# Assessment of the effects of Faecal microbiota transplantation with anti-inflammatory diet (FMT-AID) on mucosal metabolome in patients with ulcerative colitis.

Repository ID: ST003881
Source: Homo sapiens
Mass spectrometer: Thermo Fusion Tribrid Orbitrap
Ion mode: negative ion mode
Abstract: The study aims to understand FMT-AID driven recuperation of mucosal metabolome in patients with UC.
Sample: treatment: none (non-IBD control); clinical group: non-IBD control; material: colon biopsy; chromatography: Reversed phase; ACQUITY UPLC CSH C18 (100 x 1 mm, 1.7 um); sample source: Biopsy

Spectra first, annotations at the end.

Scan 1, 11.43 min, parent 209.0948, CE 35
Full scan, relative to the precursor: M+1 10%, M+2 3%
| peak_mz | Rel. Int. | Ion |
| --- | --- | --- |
| 78.9587 | 100 | O3P- |
| 209.0945 | 16 | precursor |
| 153.0320 | 9 | C4H10O4P- |
Scan 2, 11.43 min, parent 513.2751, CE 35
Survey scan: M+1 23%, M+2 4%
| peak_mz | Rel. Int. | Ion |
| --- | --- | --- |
| 62.9638 | 100 |  |
| 78.9587 | 98 | O3P- |
| 513.2745 | 73 | precursor |
| 80.9744 | 71 | H2O3P- |
| 449.3037 | 20 |  |
| 419.2926 | 20 | C22H44O5P- |
| 349.2515 | 8 | C18H38O4P- |
| 197.0216 | 6 |  |
| 167.0108 | 5 | C4H8O5P- |
Scan 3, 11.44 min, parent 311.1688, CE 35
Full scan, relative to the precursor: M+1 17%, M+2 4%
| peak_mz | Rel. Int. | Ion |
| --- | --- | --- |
| 311.1683 | 100 | precursor |
| 183.0118 | 40 | C8H7O3S- |
| 184.0197 | 6 | C8H8O3S-• |
| 197.0274 | 2 | C9H9O3S- |
Scan 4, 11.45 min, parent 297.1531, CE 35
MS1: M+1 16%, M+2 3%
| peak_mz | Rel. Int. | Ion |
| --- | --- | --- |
| 297.1526 | 100 | precursor |
| 183.0118 | 57 | C8H7O3S- |
| 184.0197 | 9 | C8H8O3S-• |
| 59.0135 | 2 | C2H3O2- |
Scan 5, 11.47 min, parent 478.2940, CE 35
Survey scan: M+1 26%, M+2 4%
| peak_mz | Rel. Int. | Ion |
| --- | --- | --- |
| 281.2484 | 100 | C18H33O2- |
| 478.2936 | 28 | precursor |
| 196.0377 | 9 | C5H11NO5P- |
| 78.9587 | 6 | O3P- |
Scan 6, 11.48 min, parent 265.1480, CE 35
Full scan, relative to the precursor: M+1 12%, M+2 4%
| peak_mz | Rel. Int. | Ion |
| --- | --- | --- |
| 96.9598 | 100 | HO4S- |
| 265.1476 | 41 | precursor |
Scan 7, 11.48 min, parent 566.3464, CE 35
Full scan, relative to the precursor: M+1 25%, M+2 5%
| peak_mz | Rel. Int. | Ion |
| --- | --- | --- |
| 281.2483 | 100 | C18H33O2- |
| 506.3246 | 36 | C25H49NO7P- |
| 224.0690 | 9 | C7H15NO5P- |
| 78.9587 | 8 | O3P- |
| 164.9267 | 6 |  |
Scan 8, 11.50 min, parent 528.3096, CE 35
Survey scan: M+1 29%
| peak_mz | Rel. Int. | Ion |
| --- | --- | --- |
| 331.2638 | 100 | C22H35O2- |
| 528.3090 | 29 | precursor |
| 78.9587 | 22 | O3P- |
| 196.0378 | 20 | C5H11NO5P- |
| 436.2825 | 13 | C21H43NO6P- |
| 149.9909 | 11 |  |
| 149.9834 | 10 |  |
| 59.0135 | 10 | C2H3O2- |
| 149.9992 | 9 |  |
| 149.9736 | 9 |  |
| 140.0116 | 8 | C2H7NO4P- |
| 152.9954 | 6 | C3H6O5P- |
| 149.9658 | 6 |  |
| 150.0072 | 5 |  |
| 149.9490 | 5 |  |
| 468.3336 | 5 |  |
| 139.9125 | 5 |  |
| 437.7833 | 5 |  |
| 339.1081 | 5 |  |
| 265.1083 | 5 |  |
| 57.9041 | 4 |  |
| 53.8945 | 4 |  |
Scan 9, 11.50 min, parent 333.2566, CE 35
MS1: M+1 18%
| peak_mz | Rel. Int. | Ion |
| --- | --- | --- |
| 80.9744 | 100 | H2O3P- |
| 333.2561 | 54 | precursor |
| 78.9587 | 12 | O3P- |
| 62.9638 | 6 |  |
Scan 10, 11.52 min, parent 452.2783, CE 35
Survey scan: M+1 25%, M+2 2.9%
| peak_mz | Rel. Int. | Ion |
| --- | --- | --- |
| 255.2326 | 100 | C16H31O2- |
| 452.2777 | 18 | precursor |
| 78.9587 | 16 | O3P- |
| 196.0376 | 7 | C5H11NO5P- |
| 140.0114 | 5 | C2H7NO4P- |
Scan 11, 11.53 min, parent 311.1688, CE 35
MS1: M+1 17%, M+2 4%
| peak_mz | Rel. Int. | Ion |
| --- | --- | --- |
| 311.1684 | 100 | precursor |
| 183.0118 | 38 | C8H7O3S- |
| 184.0197 | 6 | C8H8O3S-• |
| 197.0274 | 2 | C9H9O3S- |
Scan 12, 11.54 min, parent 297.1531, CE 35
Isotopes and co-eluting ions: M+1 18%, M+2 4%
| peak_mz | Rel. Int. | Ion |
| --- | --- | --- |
| 297.1526 | 100 | precursor |
| 183.0118 | 64 | C8H7O3S- |
| 184.0197 | 10 | C8H8O3S-• |
Scan 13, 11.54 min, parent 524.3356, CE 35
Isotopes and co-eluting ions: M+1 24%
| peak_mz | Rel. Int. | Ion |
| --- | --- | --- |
| 152.9954 | 100 | C3H6O5P- |
| 78.9587 | 74 | O3P- |
| 464.3143 | 44 | C23H47NO6P- |
| 437.2668 | 20 | C21H42O7P- |
| 224.0689 | 15 | C7H15NO5P- |
| 239.2379 | 10 | C16H31O- |
| 168.0427 | 9 | C4H11NO4P- |
| 96.9692 | 4 | H2O4P- |
Scan 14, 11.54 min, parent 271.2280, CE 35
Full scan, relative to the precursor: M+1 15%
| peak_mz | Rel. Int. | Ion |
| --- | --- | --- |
| 271.2276 | 100 | precursor |
| 225.2220 | 68 | C15H29O- |
| 94.1246 | 8 |  |
| 179.1712 | 8 |  |
| 143.1440 | 8 | C9H19O- |
| 175.0121 | 7 |  |
| 100.0681 | 7 |  |
| 105.1318 | 6 |  |
Scan 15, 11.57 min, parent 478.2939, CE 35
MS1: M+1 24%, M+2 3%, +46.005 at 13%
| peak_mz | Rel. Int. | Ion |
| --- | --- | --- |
| 281.2483 | 100 | C18H33O2- |
| 478.2936 | 20 | precursor |
| 196.0377 | 10 | C5H11NO5P- |
| 78.9587 | 9 | O3P- |
| 140.0115 | 5 | C2H7NO4P- |
Scan 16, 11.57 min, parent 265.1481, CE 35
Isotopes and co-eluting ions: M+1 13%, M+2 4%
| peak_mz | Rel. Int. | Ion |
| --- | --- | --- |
| 96.9598 | 100 | HO4S- |
| 265.1475 | 42 | precursor |
Scan 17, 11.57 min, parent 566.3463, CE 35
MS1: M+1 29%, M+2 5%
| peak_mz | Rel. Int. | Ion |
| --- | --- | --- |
| 281.2483 | 100 | C18H33O2- |
| 506.3247 | 38 | C25H49NO7P- |
| 164.9268 | 15 |  |
| 224.0690 | 10 | C7H15NO5P- |
| 78.9587 | 10 | O3P- |
| 520.2366 | 5 |  |
Scan 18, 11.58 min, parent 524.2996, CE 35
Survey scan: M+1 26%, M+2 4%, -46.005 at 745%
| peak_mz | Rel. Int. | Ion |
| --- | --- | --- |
| 152.9955 | 100 | C3H6O5P- |
| 78.9587 | 46 | O3P- |
| 464.3141 | 22 |  |
| 437.2668 | 20 | C21H42O7P- |
| 224.0689 | 7 |  |
| 524.2992 | 7 | precursor |

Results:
1 (209.0948): Likely formula C8H19O4P ([M-H]-, ion C8H18O4P-). Class: Organic phosphoric acids and derivatives.
Chance of each structure for C8H19O4P [M-H]-: Di-n-butyl phosphate, CCCCOP(=O)(O)OCCCC: 36% | Octyl dihydrogen phosphate, CCCCCCCCOP(=O)(O)O: 8% | other: 56%
2 (513.2751): The ion is best explained as C23H47O8P2-.
3 (311.1688): Likely formula C17H28O3S ([M-H]-, ion C17H27O3S-). Class: Benzene and substituted derivatives.
Chance of each structure for C17H28O3S [M-H]-: 4-undecan-3-ylbenzenesulfonic acid, CCCCCCCCC(CC)c1ccc(S(=O)(=O)O)cc1: 13% | 4-undecan-6-ylbenzenesulfonic acid, CCCCCC(CCCCC)c1ccc(S(=O)(=O)O)cc1: 11% | C11-LAS, CCCCCCC(CCCC)c1ccc(S(=O)(=O)O)cc1: 7% | 4-undecan-2-ylbenzenesulfonic acid, CCCCCCCCCC(C)c1ccc(S(=O)(=O)O)cc1: 7% | other: 62%
4 (297.1531): Likely formula C16H26O3S ([M-H]-, ion C16H25O3S-).
Chance of each structure for C16H26O3S [M-H]-: 4-decan-3-ylbenzenesulfonic acid, CCCCCCCC(CC)c1ccc(S(=O)(=O)O)cc1: 19% | 4-decan-2-ylbenzenesulfonic acid, CCCCCCCCC(C)c1ccc(S(=O)(=O)O)cc1: 7% | 4-decylbenzenesulfonic acid, CCCCCCCCCCc1ccc(S(=O)(=O)O)cc1: 5% | 4-decan-5-ylbenzenesulfonic acid, CCCCCC(CCCC)c1ccc(S(=O)(=O)O)cc1: 4% | C10-LAS, CCCCCCC(CCC)c1ccc(S(=O)(=O)O)cc1: 4% | other: 61%
5 (478.2940): Lipid: LPE 18:1 (C23H46NO7P, [M-H]-). Double-bond position and branching are not determined.
6 (265.1480): Dodecyl sulfate, CCCCCCCCCCCCOS(=O)(=O)O or a close isomer (C12H26O4S, [M-H]-). Estimated probability 0.91.
Chance of each structure for C12H26O4S [M-H]-: Dodecyl sulfate, CCCCCCCCCCCCOS(=O)(=O)O: 91% | other: 9%
7 (566.3464): lysophosphatidylcholine; LPC 18:1; C26H52NO7P; [M+HCOO]-.
8 (528.3096): Level 3: LPE 22:4 | C27H48NO7P | [M-H]-.
9 (333.2566): Likely formula C18H39O3P ([M-H]-, ion C18H38O3P-).
Chance of each structure for C18H39O3P [M-H]-: CCCCCCCCCCCCCCCCCCO[PH](=O)O: 29% | octadecan-3-yl dihydrogen phosphite, CCCCCCCCCCCCCCCC(CC)OP(O)O: 3% | CC(C)CCCCCCCCCCCCCCCOP(O)O (in silico): 3% | other: 65%
10 (452.2783): lysophosphatidylethanolamine; LPE 16:0; C21H44NO7P; [M-H]-. Branching and the place of the chain on the backbone are not determined.
11 (311.1688): Likely formula C17H28O3S ([M-H]-, ion C17H27O3S-). Class: Benzene and substituted derivatives. Estimated probability 0.99.
Chance of each structure for C17H28O3S [M-H]-: 4-undecan-3-ylbenzenesulfonic acid, CCCCCCCCC(CC)c1ccc(S(=O)(=O)O)cc1: 13% | 4-undecan-6-ylbenzenesulfonic acid, CCCCCC(CCCCC)c1ccc(S(=O)(=O)O)cc1: 11% | C11-LAS, CCCCCCC(CCCC)c1ccc(S(=O)(=O)O)cc1: 7% | 4-undecan-2-ylbenzenesulfonic acid, CCCCCCCCCC(C)c1ccc(S(=O)(=O)O)cc1: 7% | other: 62%
12 (297.1531): Likely formula C16H26O3S ([M-H]-, ion C16H25O3S-).
Chance of each structure for C16H26O3S [M-H]-: 4-decan-3-ylbenzenesulfonic acid, CCCCCCCC(CC)c1ccc(S(=O)(=O)O)cc1: 19% | 4-decan-2-ylbenzenesulfonic acid, CCCCCCCCC(C)c1ccc(S(=O)(=O)O)cc1: 7% | 4-decylbenzenesulfonic acid, CCCCCCCCCCc1ccc(S(=O)(=O)O)cc1: 5% | 4-decan-5-ylbenzenesulfonic acid, CCCCCC(CCCC)c1ccc(S(=O)(=O)O)cc1: 4% | C10-LAS, CCCCCCC(CCC)c1ccc(S(=O)(=O)O)cc1: 4% | other: 61%
13 (524.3356): Best ion formula, uncertain: C25H51NO8P-. Class: Glycerophospholipids. Estimated probability 0.77.
14 (271.2280): Composition C16H31O3-; not identified further. Class: Fatty Acyls. Estimated probability 0.98.
15 (478.2939): lysophosphatidylethanolamine; LPE 18:1; C23H46NO7P; [M-H]-.
16 (265.1481): Dodecyl sulfate, CCCCCCCCCCCCOS(=O)(=O)O or a close isomer (C12H26O4S, [M-H]-). Class: Organic sulfuric acids and derivatives. Estimated probability 0.91.
Chance of each structure for C12H26O4S [M-H]-: Dodecyl sulfate, CCCCCCCCCCCCOS(=O)(=O)O: 91% | other: 9%
17 (566.3463): lysophosphatidylcholine; LPC 18:1; C26H52NO7P; [M+HCOO]-. The chain is known only by its carbons and double bonds.
18 (524.2996): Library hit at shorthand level: LPS 18:0 | C24H48NO9P | [M-H]-. Belongs to lysophosphatidylserine.
